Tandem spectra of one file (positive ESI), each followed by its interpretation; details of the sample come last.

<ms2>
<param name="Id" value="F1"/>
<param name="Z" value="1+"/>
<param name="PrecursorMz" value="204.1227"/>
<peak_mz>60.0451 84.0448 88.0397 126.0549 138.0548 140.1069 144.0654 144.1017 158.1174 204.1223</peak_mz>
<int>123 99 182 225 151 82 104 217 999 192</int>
<ann>"C2H6NO+" "C4H6NO+" "C3H6NO2+" "C6H8NO2+ (C3H10O2 lost)" "C7H8NO2+ (C2H10O2 lost)" "C8H14NO+ (CH2O2 + H2O lost)" "C6H10NO3+ (C3H8O lost)" "C7H14NO2+ (C2H4O2 lost)" "C8H16NO2+ (CH2O2 lost)" "C9H18NO4+ (precursor)"</ann>
</ms2>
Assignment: The ion is C9H18NO4+. Class: Carboxylic acids and derivatives. Observed at 321 s.

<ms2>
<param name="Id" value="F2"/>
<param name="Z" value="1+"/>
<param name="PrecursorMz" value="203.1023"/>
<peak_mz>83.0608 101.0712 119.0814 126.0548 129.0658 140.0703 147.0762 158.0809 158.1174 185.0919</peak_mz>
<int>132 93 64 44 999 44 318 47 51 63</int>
<ann>"C4H7N2+" "C4H9N2O+" "C4H11N2O2+ (C4H4O2 lost)" "C6H8NO2+ (C2H7NO2 lost)" "C5H9N2O2+ (C3H6O2 lost)" "C7H10NO2+ (CH5NO2 lost)" "C5H11N2O3+ (C3H4O lost)" "C7H12NO3+ (CH3NO lost)" "" "C8H13N2O3+ (H2O lost)"</ann>
</ms2>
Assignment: Ion C8H15N2O4+, likely [M+H]+ of C8H14N2O4; structure open. Class: Carboxylic acids and derivatives. Observed at 326 s.

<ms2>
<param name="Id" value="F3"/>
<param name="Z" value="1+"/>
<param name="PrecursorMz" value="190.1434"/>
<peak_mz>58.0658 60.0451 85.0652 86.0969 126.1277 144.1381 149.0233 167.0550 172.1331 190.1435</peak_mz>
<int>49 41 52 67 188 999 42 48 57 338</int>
<ann>"C3H8N+" "C2H6NO+" "C5H9O+" "C5H12N+" "C8H16N+ (CH2O2 + H2O lost)" "C8H18NO+ (CH2O2 lost)" "" "" "C9H18NO2+ (H2O lost)" "C9H20NO3+ (precursor)"</ann>
</ms2>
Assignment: Ion C9H20NO3+, likely [M+H]+ of C9H19NO3; structure open. Observed at 321 s.
Possible structures for C9H19NO3 [M+H]+ (probability): 0.19 2-(2-hydroxypropylamino)-3-methylpentanoic acid, CCC(C)C(NCC(C)O)C(=O)O; 0.13 2-(2-hydroxypropylamino)hexanoic acid, CCCCC(NCC(C)O)C(=O)O; 0.04 2-(2-hydroxypropylamino)-4-methylpentanoic acid, CC(C)CC(NCC(C)O)C(=O)O; 0.64 other

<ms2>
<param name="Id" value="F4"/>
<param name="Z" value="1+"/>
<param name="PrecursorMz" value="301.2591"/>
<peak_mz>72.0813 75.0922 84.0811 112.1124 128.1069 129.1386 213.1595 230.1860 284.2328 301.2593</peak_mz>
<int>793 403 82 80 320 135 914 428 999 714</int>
<ann>"C4H10N+" "C3H11N2+" "C5H10N+" "C7H14N+" "C7H14NO+" "C7H17N2+" "C11H21N2O2+ (C4H12N2 lost)" "C11H24N3O2+ (C4H9N lost)" "C15H30N3O2+ (NH3 lost)" "C15H33N4O2+ (precursor)"</ann>
</ms2>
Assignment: Ion C15H33N4O2+, likely [M+H]+ of C15H32N4O2; structure open. Class: Carboxylic acids and derivatives. Observed at 323 s.

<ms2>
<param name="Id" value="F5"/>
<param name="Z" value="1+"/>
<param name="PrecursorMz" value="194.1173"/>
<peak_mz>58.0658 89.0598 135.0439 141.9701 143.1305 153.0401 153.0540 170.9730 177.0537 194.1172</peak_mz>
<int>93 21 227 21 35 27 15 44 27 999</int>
<ann>"C3H8N+" "" "C8H7O2+ (C3H9N lost)" "" "" "" "" "" "" "C11H16NO2+ (precursor)"</ann>
</ms2>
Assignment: Ion C11H16NO2+, likely [M+H]+ of C11H15NO2; structure open. Observed at 321 s.

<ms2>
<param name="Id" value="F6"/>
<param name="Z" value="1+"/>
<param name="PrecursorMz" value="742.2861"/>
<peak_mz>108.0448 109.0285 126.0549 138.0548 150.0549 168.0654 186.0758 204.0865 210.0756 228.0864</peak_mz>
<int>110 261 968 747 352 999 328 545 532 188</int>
<ann>"C6H6NO+" "C6H5O2+" "C6H8NO2+" "C7H8NO2+" "C8H8NO2+" "C8H10NO3+" "C8H12NO4+" "C8H14NO5+" "C10H12NO4+" "C10H14NO5+"</ann>
</ms2>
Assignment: The ion is C29H48N3O19+. Class: Organooxygen compounds. Observed at 322 s.

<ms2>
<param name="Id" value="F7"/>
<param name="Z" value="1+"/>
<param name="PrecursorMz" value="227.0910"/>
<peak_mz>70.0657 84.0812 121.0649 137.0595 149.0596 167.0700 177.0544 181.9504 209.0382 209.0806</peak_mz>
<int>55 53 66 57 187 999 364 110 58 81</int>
<ann>"" "" "C8H9O+" "C8H9O2+ (C3H6O3 lost)" "C9H9O2+ (C2H6O3 lost)" "C9H11O3+ (C2H4O2 lost)" "C10H9O3+ (CH6O2 lost)" "" "" "C11H13O4+ (H2O lost)"</ann>
</ms2>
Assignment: Ion C11H15O5+, likely [M+H]+ of C11H14O5; structure open. Observed at 326 s.

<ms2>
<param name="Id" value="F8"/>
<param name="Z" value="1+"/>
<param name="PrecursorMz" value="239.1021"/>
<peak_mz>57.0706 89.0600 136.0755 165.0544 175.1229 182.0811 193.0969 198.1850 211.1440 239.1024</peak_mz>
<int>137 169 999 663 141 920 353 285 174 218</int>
<ann>"" "" "C8H10NO+" "C9H9O3+ (C2H6N2O lost)" "" "C9H12NO3+ (C2H3NO lost)" "C10H13N2O2+ (CH2O2 lost)" "" "" "C11H15N2O4+ (precursor)"</ann>
</ms2>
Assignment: Tentative: Gly-Tyr (C11H14N2O4, [M+H]+), NCC(O)=NC(Cc1ccc(O)cc1)C(=O)O, or a close isomer. (Organic acids and derivatives / Carboxylic acids and derivatives). Observed at 327 s.

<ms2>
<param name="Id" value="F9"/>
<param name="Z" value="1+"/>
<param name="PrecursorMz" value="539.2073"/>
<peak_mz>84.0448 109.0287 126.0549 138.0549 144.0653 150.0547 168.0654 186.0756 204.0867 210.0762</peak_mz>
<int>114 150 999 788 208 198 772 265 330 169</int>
<ann>"C4H6NO+" "C6H5O2+" "C6H8NO2+" "C7H8NO2+" "C6H10NO3+" "C8H8NO2+" "C8H10NO3+" "C8H12NO4+" "C8H14NO5+ HexNAc oxonium" "C10H12NO4+"</ann>
</ms2>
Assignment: (NAG)(DAM)-None, C21H34N2O14, [M+H]+, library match (level 2). SMILES CC(=O)NC1C(OC2C(COC(C)=O)OC(O)C(NC(C)=O)C2OC(C)C(=O)O)OC(CO)C(O)C1O. Observed at 322 s.

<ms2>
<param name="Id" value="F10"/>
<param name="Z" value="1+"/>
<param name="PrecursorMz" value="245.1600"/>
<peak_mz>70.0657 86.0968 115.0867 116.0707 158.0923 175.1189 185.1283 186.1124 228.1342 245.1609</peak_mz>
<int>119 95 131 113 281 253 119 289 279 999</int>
<ann>"C4H8N+" "C5H12N+" "C5H11N2O+" "C5H10NO2+" "C6H12N3O2+ (C4H9NO lost)" "C6H15N4O2+ (C4H6O lost)" "C9H17N2O2+ (CH4N2O lost)" "C9H16NO3+ (CH5N3 lost)" "C10H18N3O3+ (NH3 lost)" "C10H21N4O3+ (precursor)"</ann>
</ms2>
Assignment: Ion C10H21N4O3+, likely [M+H]+ of C10H20N4O3; structure open. Observed at 325 s.
Possible structures for C10H20N4O3 [M+H]+ (probability): 0.11 C4:0 N-Acyl Arginine, CCCC(=O)NC(CCCNC(=N)N)C(=O)O (in silico); 0.89 other

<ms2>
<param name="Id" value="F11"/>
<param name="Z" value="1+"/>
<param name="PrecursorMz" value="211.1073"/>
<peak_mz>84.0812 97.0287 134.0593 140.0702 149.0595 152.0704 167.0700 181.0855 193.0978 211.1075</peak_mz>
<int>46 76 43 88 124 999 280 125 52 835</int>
<ann>"C5H10N+" "C5H5O2+" "C8H8NO+ (C2H7NO2 lost)" "C7H10NO2+ (C3H5NO lost)" "C9H9O2+ (CH6N2O lost)" "C8H10NO2+ (C2H5NO lost)" "C9H11O3+ (CH4N2 lost)" "" "C10H13N2O2+ (H2O lost)" "C10H15N2O3+ (precursor)"</ann>
</ms2>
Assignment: Ion C10H15N2O3+, likely [M+H]+ of C10H14N2O3; structure open. Observed at 325 s.

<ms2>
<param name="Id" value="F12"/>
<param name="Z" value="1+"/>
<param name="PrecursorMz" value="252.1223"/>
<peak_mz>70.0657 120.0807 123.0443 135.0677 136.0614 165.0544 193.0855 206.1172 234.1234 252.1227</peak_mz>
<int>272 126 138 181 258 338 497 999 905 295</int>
<ann>"C4H8N+" "C8H10N+" "C7H7O2+" "C8H9NO+•" "" "C9H9O3+ (C4H9NO lost)" "C11H13O3+ (C2H5NO lost)" "C12H16NO2+ (CH2O2 lost)" "" "C13H18NO4+ (precursor)"</ann>
</ms2>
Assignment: Ion C13H18NO4+, likely [M+H]+ of C13H17NO4; structure open. Class: Carboxylic acids and derivatives. Observed at 326 s.

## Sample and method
Sample origin: Mus musculus
This injection: treatment: high-fat diet
Dataset: The effect of Hyperoside in High-fat Fed mus on Metabolism
